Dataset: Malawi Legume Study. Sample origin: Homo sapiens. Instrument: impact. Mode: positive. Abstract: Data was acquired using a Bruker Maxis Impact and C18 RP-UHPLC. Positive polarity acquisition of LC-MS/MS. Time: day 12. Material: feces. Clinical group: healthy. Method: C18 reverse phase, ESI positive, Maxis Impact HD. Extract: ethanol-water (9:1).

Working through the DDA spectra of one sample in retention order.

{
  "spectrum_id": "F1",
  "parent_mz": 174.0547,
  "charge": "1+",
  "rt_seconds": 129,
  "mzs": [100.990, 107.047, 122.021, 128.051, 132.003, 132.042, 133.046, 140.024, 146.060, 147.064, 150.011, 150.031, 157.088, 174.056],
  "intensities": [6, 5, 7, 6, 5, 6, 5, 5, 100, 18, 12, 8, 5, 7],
  "annotation": ["", "", "", "", "", "", "", "", "C9H8NO+", "", "", "", "", "C10H8NO2+ (precursor)"]
}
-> Ion C10H8NO2+, likely [M+H]+ of C10H7NO2; structure open. Confidence 0.91.

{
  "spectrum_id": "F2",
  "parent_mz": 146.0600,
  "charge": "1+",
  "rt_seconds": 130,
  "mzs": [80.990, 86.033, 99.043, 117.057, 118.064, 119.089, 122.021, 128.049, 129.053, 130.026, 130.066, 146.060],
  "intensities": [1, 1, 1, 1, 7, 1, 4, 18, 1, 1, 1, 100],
  "annotation": ["", "", "", "", "C8H8N+", "", "", "C9H6N+", "", "", "", "C9H8NO+ (precursor)"]
}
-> The ion is C9H8NO+. May be an in-source fragment. Confidence 1.00.

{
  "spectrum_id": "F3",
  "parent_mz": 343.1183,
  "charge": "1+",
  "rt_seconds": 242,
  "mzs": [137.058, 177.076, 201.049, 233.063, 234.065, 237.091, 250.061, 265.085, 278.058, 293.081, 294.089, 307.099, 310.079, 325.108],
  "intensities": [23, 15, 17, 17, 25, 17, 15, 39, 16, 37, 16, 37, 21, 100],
  "annotation": ["", "C7H13O5+", "", "", "", "C16H13O2+", "", "C17H13O3+", "", "C18H13O4+", "", "C19H15O4+", "", "C19H17O5+"]
}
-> Ion C19H19O6+, likely [M+H]+ of C19H18O6; structure open. Confidence 0.94.
Structure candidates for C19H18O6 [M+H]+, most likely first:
Decarboxylated 8,5'-diferulic acid, COc1cc(C=Cc2cc(C=CC(=O)O)cc(OC)c2O)ccc1O 0.30
COc1cc(C=Cc2cc(O)c(OC)cc2C=CC(=O)O)ccc1O 0.27
COc1cc(O)c(C=CC(=O)O)c(C=Cc2ccc(OC)c(O)c2)c1 0.08
none of these 0.35

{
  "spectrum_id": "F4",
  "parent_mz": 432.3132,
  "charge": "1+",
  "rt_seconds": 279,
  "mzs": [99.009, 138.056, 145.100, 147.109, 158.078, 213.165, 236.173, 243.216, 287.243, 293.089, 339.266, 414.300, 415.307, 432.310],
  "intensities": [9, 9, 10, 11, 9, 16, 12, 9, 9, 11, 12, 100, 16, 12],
  "annotation": ["C4H3O3+", "C7H8NO2+", "C11H13+", "", "", "C16H21+", "", "", "", "", "", "C26H40NO3+", "", "C26H42NO4+ (precursor)"]
}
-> The ion is C26H42NO4+. Confidence 0.93.

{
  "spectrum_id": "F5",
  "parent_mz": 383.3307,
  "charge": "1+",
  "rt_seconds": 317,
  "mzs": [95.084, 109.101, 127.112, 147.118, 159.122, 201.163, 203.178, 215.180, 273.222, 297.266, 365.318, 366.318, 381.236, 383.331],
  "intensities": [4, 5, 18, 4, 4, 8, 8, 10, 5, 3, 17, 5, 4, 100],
  "annotation": ["C7H11+", "C8H13+", "C8H15O+", "", "", "C15H21+", "C15H23+", "C16H23+", "C19H29O+", "", "C27H41+", "", "", "C27H43O+ (precursor)"]
}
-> The ion is C27H43O+. Likely class: Steroids and steroid derivatives. Confidence 0.99.

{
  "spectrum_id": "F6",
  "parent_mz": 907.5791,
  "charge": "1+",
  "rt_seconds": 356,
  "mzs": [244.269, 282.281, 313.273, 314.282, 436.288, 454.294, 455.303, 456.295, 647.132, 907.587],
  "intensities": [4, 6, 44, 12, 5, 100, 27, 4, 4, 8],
  "annotation": ["", "C18H36NO+", "C19H37O3+", "", "", "", "", "", "", "C42H89N2O14P2+ (precursor)"]
}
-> The ion is C42H89N2O14P2+. Likely class: Glycerophospholipids. Confidence 1.00.

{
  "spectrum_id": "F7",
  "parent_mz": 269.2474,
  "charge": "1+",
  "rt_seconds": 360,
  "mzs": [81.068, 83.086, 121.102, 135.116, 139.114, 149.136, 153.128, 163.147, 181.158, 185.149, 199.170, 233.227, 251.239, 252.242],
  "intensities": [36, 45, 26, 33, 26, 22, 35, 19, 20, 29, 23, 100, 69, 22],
  "annotation": ["", "C6H11+", "C9H13+", "C10H15+", "", "", "C10H17O+", "", "C12H21O+", "", "C12H23O2+", "C17H29+", "C17H31O+", ""]
}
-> The ion is C17H33O2+. Confidence 0.98.
